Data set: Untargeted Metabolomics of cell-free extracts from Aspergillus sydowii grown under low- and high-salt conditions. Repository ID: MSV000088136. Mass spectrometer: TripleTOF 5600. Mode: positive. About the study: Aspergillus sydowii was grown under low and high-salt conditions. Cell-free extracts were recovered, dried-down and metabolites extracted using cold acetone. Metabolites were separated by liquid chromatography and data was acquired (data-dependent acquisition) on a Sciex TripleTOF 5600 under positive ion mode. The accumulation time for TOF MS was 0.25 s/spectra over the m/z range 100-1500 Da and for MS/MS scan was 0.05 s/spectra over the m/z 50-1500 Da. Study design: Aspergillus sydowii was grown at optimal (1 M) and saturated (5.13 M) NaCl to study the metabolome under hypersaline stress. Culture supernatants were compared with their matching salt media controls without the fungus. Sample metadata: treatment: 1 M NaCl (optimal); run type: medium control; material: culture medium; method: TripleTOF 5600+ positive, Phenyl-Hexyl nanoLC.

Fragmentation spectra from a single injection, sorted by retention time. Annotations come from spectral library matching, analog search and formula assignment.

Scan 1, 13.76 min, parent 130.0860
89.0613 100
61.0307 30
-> Composition C6H12NO2+; not identified further.
Assigned peaks: m/z 89.0613 C4H9O2+ (loss of C2H3N)

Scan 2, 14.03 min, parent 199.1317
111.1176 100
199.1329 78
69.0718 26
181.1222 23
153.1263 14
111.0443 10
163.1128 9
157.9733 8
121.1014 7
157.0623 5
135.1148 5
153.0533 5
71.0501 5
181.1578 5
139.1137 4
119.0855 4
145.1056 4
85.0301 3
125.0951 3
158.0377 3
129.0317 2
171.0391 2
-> Composition C11H19O3+; not identified further.
Assigned peaks: m/z 69.0718 C5H9+ (loss of C6H10O3) | m/z 71.0501 C4H7O+ (loss of C7H12O2) | m/z 111.0443 C6H7O2+ (loss of C5H12O) | m/z 111.1176 C8H15+ (loss of C3H4O3) | m/z 119.0855 C9H11+ (loss of C2H8O3) | m/z 121.1014 C9H13+ (loss of C2H6O3) | m/z 139.1137 C9H15O+ (loss of C2H4O2) | m/z 153.1263 C10H17O+ (loss of CH2O2) | m/z 163.1128 C11H15O+ (loss of 2 H2O) | m/z 181.1222 C11H17O2+ (loss of H2O) | m/z 199.1329 precursor

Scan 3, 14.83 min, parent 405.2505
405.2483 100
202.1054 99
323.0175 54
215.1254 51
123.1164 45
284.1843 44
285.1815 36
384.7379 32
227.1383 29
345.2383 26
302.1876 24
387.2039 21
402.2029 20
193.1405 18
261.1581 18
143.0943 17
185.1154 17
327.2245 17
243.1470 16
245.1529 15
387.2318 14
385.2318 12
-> Unknown.

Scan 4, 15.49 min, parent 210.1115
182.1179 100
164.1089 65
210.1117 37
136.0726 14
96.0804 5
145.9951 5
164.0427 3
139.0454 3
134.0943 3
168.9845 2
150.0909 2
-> Composition C11H16NO3+; not identified further.
Assigned peaks: m/z 96.0804 C6H10N+ (loss of C5H6O3) | m/z 164.1089 C10H14NO+ (loss of CH2O2) | m/z 182.1179 C10H16NO2+ (loss of CO) | m/z 210.1117 precursor

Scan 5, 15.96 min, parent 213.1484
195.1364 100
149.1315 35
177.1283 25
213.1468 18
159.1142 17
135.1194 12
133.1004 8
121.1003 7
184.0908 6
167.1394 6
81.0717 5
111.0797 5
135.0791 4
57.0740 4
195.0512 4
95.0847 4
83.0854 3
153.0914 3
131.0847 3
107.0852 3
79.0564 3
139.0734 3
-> Composition C12H21O3+; not identified further.
Assigned peaks: m/z 81.0717 C6H9+ (loss of C6H12O3) | m/z 111.0797 C7H11O+ (loss of C5H10O2) | m/z 121.1003 C9H13+ (loss of C3H8O3) | m/z 133.1004 C10H13+ (loss of C2H8O3) | m/z 135.0791 C9H11O+ (loss of C3H10O2) | m/z 149.1315 C11H17+ (loss of CH2O2 + H2O) | m/z 177.1283 C12H17O+ (loss of 2 H2O) | m/z 195.1364 C12H19O2+ (loss of H2O) | m/z 213.1468 precursor

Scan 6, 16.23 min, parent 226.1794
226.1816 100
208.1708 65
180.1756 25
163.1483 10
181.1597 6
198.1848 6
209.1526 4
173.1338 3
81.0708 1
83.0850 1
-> Composition C13H24NO2+; not identified further.
Assigned peaks: m/z 163.1483 C12H19+ (loss of CH5NO2) | m/z 173.1338 C13H17+ (loss of 2 H2O + NH3) | m/z 180.1756 C12H22N+ (loss of CH2O2) | m/z 181.1597 C12H21O+ (loss of CH3NO) | m/z 198.1848 C12H24NO+ (loss of CO) | m/z 208.1708 C13H22NO+ (loss of H2O) | m/z 209.1526 C13H21O2+ (loss of NH3) | m/z 226.1816 precursor

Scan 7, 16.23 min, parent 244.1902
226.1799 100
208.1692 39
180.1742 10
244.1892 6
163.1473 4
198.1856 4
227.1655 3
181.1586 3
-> Composition C13H26NO3+; not identified further.
Assigned peaks: m/z 163.1473 C12H19+ (loss of CH7NO3) | m/z 180.1742 C12H22N+ (loss of CH2O2 + H2O) | m/z 208.1692 C13H22NO+ (loss of 2 H2O) | m/z 226.1799 C13H24NO2+ (loss of H2O) | m/z 244.1892 precursor

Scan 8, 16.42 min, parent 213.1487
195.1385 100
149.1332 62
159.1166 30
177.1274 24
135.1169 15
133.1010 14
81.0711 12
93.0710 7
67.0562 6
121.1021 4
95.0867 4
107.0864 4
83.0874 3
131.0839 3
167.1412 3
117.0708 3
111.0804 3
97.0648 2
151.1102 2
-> Composition C12H21O3+; not identified further.
Assigned peaks: m/z 67.0562 C5H7+ (loss of C7H14O3) | m/z 81.0711 C6H9+ (loss of C6H12O3) | m/z 93.0710 C7H9+ (loss of C5H12O3) | m/z 95.0867 C7H11+ (loss of C5H10O3) | m/z 107.0864 C8H11+ (loss of C4H10O3) | m/z 121.1021 C9H13+ (loss of C3H8O3) | m/z 133.1010 C10H13+ (loss of C2H8O3) | m/z 135.1169 C10H15+ (loss of C2H6O3) | m/z 149.1332 C11H17+ (loss of CH2O2 + H2O) | m/z 159.1166 C12H15+ (loss of 3 H2O) | m/z 177.1274 C12H17O+ (loss of 2 H2O) | m/z 195.1385 C12H19O2+ (loss of H2O)

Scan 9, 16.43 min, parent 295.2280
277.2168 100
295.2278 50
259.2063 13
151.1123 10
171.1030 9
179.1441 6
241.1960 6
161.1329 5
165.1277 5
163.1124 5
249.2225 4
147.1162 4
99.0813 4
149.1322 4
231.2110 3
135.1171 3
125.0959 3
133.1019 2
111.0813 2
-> Composition C18H31O3+; not identified further. Likely class: Fatty Acyls.
Assigned peaks: m/z 147.1162 C11H15+ (loss of C7H16O3) | m/z 151.1123 C10H15O+ (loss of C8H16O2) | m/z 161.1329 C12H17+ (loss of C6H14O3) | m/z 163.1124 C11H15O+ (loss of C7H16O2) | m/z 165.1277 C11H17O+ (loss of C7H14O2) | m/z 171.1030 C9H15O3+ (loss of C9H16) | m/z 179.1441 C12H19O+ (loss of C6H12O2) | m/z 241.1960 C18H25+ (loss of 3 H2O) | m/z 249.2225 C17H29O+ (loss of CH2O2) | m/z 259.2063 C18H27O+ (loss of 2 H2O) | m/z 277.2168 C18H29O2+ (loss of H2O) | m/z 295.2278 precursor

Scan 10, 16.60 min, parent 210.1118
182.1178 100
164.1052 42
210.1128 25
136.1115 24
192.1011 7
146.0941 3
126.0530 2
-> Likely formula C11H15NO3 ([M+H]+, ion C11H16NO3+).
Assigned peaks: m/z 136.1115 C9H14N+ (loss of C2H2O3) | m/z 164.1052 C10H14NO+ (loss of CH2O2) | m/z 182.1178 C10H16NO2+ (loss of CO) | m/z 192.1011 C11H14NO2+ (loss of H2O) | m/z 210.1128 precursor

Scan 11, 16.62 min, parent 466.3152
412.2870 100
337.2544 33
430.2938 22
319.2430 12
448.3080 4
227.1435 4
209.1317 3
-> [M+H]+, C26H43NO6, CC(CCC(=O)NCC(=O)O)C1CCC2C3C(O)CC4CC(O)CCC4(C)C3CC(O)C12C, glycocholic acid [level 2].
Assigned peaks: m/z 209.1317 C16H17+ | m/z 227.1435 C16H19O+ | m/z 319.2430 C24H31+ (loss of C2H13NO6) | m/z 337.2544 C24H33O+ (loss of C2H11NO5) | m/z 412.2870 C26H38NO3+ (loss of 3 H2O) | m/z 430.2938 C26H40NO4+ (loss of 2 H2O)

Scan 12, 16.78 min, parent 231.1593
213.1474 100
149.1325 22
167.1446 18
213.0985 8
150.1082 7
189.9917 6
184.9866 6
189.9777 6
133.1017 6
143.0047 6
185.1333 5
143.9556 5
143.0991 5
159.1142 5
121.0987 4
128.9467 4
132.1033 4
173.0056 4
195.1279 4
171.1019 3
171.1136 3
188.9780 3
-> Composition C12H23O4+; not identified further. Another ion of the same compound would help confirm this.
Assigned peaks: m/z 133.1017 C10H13+ (loss of C2H10O4) | m/z 149.1325 C11H17+ (loss of CH6O4) | m/z 167.1446 C11H19O+ (loss of CH2O2 + H2O) | m/z 213.1474 C12H21O3+ (loss of H2O)

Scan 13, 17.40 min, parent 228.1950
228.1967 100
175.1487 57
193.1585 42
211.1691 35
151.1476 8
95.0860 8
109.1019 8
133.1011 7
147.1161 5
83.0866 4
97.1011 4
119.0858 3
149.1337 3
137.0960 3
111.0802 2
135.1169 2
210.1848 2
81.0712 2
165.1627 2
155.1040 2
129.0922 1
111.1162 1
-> Composition C13H26NO2+; not identified further. Likely class: Fatty Acyls.
Assigned peaks: m/z 83.0866 C6H11+ (loss of C7H15NO2) | m/z 95.0860 C7H11+ (loss of C6H15NO2) | m/z 97.1011 C7H13+ (loss of C6H13NO2) | m/z 109.1019 C8H13+ (loss of C5H13NO2) | m/z 111.0802 C7H11O+ (loss of C6H15NO) | m/z 119.0858 C9H11+ (loss of C4H15NO2) | m/z 133.1011 C10H13+ (loss of C3H13NO2) | m/z 147.1161 C11H15+ (loss of C2H11NO2) | m/z 149.1337 C11H17+ (loss of C2H9NO2) | m/z 151.1476 C11H19+ (loss of C2H7NO2) | m/z 175.1487 C13H19+ (loss of 2 H2O + NH3) | m/z 193.1585 C13H21O+ (loss of H2O + NH3) | m/z 211.1691 C13H23O2+ (loss of NH3) | m/z 228.1967 precursor

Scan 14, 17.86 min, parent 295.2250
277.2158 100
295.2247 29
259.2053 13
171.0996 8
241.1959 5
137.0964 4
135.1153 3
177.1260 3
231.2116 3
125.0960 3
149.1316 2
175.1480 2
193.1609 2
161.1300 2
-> Likely formula C18H30O3 ([M+H]+, ion C18H31O3+). Likely class: Fatty Acyls.
Assigned peaks: m/z 137.0964 C9H13O+ (loss of C9H18O2) | m/z 241.1959 C18H25+ (loss of 3 H2O) | m/z 259.2053 C18H27O+ (loss of 2 H2O) | m/z 277.2158 C18H29O2+ (loss of H2O) | m/z 295.2247 precursor

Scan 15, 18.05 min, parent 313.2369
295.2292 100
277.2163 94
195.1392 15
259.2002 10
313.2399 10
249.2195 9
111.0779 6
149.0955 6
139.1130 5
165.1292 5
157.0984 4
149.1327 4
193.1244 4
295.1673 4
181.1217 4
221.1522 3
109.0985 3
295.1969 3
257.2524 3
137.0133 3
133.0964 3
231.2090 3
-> Composition C18H33O4+; not identified further.
Assigned peaks: m/z 139.1130 C9H15O+ (loss of C9H18O3) | m/z 149.0955 C10H13O+ (loss of C8H20O3) | m/z 149.1327 C11H17+ (loss of C7H16O4) | m/z 165.1292 C11H17O+ (loss of C7H16O3) | m/z 195.1392 C12H19O2+ (loss of C6H14O2) | m/z 249.2195 C17H29O+ (loss of CH2O2 + H2O) | m/z 277.2163 C18H29O2+ (loss of 2 H2O) | m/z 295.2292 C18H31O3+ (loss of H2O) | m/z 313.2399 precursor

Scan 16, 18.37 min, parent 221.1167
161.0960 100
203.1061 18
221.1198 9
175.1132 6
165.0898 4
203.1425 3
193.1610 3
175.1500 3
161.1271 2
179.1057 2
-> Composition C13H17O3+; not identified further.
Assigned peaks: m/z 161.0960 C11H13O+ (loss of C2H4O2) | m/z 175.1132 C12H15O+ (loss of CH2O2) | m/z 203.1061 C13H15O2+ (loss of H2O) | m/z 221.1198 precursor

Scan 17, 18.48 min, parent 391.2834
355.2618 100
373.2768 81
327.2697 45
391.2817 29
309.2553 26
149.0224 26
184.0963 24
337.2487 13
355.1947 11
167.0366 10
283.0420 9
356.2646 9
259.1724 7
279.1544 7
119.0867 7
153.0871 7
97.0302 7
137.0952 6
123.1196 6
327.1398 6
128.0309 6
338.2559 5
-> Likely formula C24H38O4 ([M+H]+, ion C24H39O4+). Likely class: Steroids and steroid derivatives.
Assigned peaks: m/z 97.0302 C5H5O2+ | m/z 119.0867 C9H11+ | m/z 137.0952 C9H13O+ | m/z 149.0224 C8H5O3+ | m/z 259.1724 C17H23O2+ (loss of C7H16O2) | m/z 309.2553 C23H33+ (loss of CH6O4) | m/z 327.2697 C23H35O+ (loss of CH2O2 + H2O) | m/z 355.2618 C24H35O2+ (loss of 2 H2O) | m/z 373.2768 C24H37O3+ (loss of H2O) | m/z 391.2817 precursor
Possible structures for C24H38O4 [M+H]+ (probability): 12-Ketolithocholic acid, CC(CCC(=O)O)C1CCC2C3CCC4CC(O)CCC4(C)C3CC(=O)C12C (0.07) | CC(CCC(=O)O)C1CCC2C3CCC4CCCCC4(C)C3C(=O)C(O)C12C (0.04) | none of these (0.89)

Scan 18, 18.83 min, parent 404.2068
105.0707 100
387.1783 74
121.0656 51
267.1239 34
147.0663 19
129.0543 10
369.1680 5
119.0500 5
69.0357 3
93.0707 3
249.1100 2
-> Likely formula C22H26O6 ([M+NH4]+, ion C22H30NO6+).
Assigned peaks: m/z 105.0707 C8H9+ | m/z 119.0500 C8H7O+ | m/z 121.0656 C8H9O+ | m/z 129.0543 C6H9O3+ | m/z 147.0663 C6H11O4+ | m/z 267.1239 C14H19O5+ (loss of C8H11NO) | m/z 369.1680 C22H25O5+ (loss of H2O + NH3) | m/z 387.1783 C22H27O6+ (loss of NH3)
Possible structures for C22H26O6 [M+NH4]+ (probability): Cc1ccc(C2OC3COC(c4ccc(C)cc4)OC3C(C(O)CO)O2)cc1 (0.47) | Cc1cccc(C2OC3COC(c4cccc(C)c4)OC3C(C(O)CO)O2)c1 (0.06) | Cc1ccccc1C1OC2COC(c3ccccc3C)OC2C(C(O)CO)O1 (0.05) | Cc1ccc(C2OCC(C3OC(c4ccc(C)cc4)OC3C(O)CO)O2)cc1 (0.04) | none of these (0.38)

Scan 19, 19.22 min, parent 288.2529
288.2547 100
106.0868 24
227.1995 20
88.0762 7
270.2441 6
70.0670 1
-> Putatively Lauryl diethanolamide (C16H33NO3, [M+H]+): CCCCCCCCCCCC(=O)N(CCO)CCO The spectrum does not place double bonds or branches.
Assigned peaks: m/z 70.0670 C4H8N+ | m/z 88.0762 C4H10NO+ | m/z 106.0868 C4H12NO2+ (loss of C12H22O) | m/z 227.1995 C14H27O2+ (loss of C2H7NO) | m/z 270.2441 C16H32NO2+ (loss of H2O) | m/z 288.2547 precursor

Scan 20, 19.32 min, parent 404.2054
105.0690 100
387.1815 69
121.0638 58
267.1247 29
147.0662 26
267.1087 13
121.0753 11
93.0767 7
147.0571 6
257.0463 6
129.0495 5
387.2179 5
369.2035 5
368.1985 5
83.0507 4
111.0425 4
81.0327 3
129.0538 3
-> Likely formula C22H26O6 ([M+NH4]+, ion C22H30NO6+).
Assigned peaks: m/z 83.0507 C5H7O+ | m/z 105.0690 C8H9+ | m/z 121.0638 C8H9O+ | m/z 147.0662 C6H11O4+ | m/z 267.1247 C14H19O5+ (loss of C8H11NO) | m/z 387.1815 C22H27O6+ (loss of NH3)
Possible structures for C22H26O6 [M+NH4]+ (probability): Cc1ccc(C2OC3COC(c4ccc(C)cc4)OC3C(C(O)CO)O2)cc1 (0.28) | Cc1cccc(C2OC3COC(c4cccc(C)c4)OC3C(C(O)CO)O2)c1 (0.06) | Cc1ccccc1C1OC2COC(c3ccccc3C)OC2C(C(O)CO)O1 (0.05) | Cc1ccc(C2OCC(C3OC(c4ccc(C)cc4)OC3C(O)CO)O2)cc1 (0.04) | none of these (0.57)

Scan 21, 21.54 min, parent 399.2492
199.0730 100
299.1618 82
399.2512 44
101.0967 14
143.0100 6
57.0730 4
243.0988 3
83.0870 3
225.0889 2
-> Putatively Tri(butoxyethyl)phosphate (C18H39O7P, [M+H]+): CCCCOCCOP(=O)(OCCOCCCC)OCCOCCCC Isomers are not excluded. Belongs to Organic acids and derivatives / Organic phosphoric acids and derivatives.
Assigned peaks: m/z 83.0870 C6H11+ | m/z 101.0967 C6H13O+ (piece *CCOCCCC) | m/z 143.0100 C2H8O5P+ | m/z 199.0730 C6H16O5P+ | m/z 225.0889 C8H18O5P+ (loss of C10H22O2) | m/z 243.0988 C8H20O6P+ (loss of C10H20O) | m/z 299.1618 C12H28O6P+ (piece *OP(=O)(OCCOCCCC)OCCOCCCC) | m/z 399.2512 precursor

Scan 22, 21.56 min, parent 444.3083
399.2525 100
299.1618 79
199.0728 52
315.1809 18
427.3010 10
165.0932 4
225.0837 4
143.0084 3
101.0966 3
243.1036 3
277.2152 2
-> No confident match or formula.

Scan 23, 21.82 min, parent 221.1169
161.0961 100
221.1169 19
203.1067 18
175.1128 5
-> Composition C13H17O3+; not identified further.
Assigned peaks: m/z 161.0961 C11H13O+ (loss of C2H4O2) | m/z 175.1128 C12H15O+ (loss of CH2O2) | m/z 203.1067 C13H15O2+ (loss of H2O) | m/z 221.1169 precursor

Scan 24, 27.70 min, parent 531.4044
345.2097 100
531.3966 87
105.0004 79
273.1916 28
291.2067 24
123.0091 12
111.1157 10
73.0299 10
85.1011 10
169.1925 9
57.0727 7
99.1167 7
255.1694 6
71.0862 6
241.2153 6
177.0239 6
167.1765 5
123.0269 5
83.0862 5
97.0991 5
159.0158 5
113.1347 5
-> C30H58O5S, [M+H]+: C(CC(=O)OCCCCCCCCCCCC)SCCC(=O)OCCCCCCC(O)CCCCC or an isomer (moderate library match). Branching and double-bond position are not determined by this spectrum.
Assigned peaks: m/z 71.0862 C5H11+ | m/z 73.0299 C3H5O2+ | m/z 83.0862 C6H11+ | m/z 85.1011 C6H13+ | m/z 99.1167 C7H15+ | m/z 105.0004 C3H5O2S+ | m/z 111.1157 C8H15+ | m/z 241.2153 C15H29O2+ | m/z 273.1916 C15H29O2S+ | m/z 345.2097 C18H33O4S+ (loss of C12H26O)

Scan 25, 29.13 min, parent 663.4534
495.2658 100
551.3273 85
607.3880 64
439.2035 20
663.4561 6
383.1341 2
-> Neutral formula C42H63O4P ([M+H]+); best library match Tris(2,4-di-tert-butylphenyl)phosphate, SMILES CC(C)(C)c1ccc(OP(=O)(Oc2ccc(C(C)(C)C)cc2C(C)(C)C)Oc2ccc(C(C)(C)C)cc2C(C)(C)C)c(C(C)(C)C)c1.
Assigned peaks: m/z 439.2035 C26H32O4P+ | m/z 495.2658 C30H40O4P+ (loss of C12H24) | m/z 551.3273 C34H48O4P+ (loss of C8H16) | m/z 607.3880 C38H56O4P+ (loss of C4H8) | m/z 663.4561 precursor
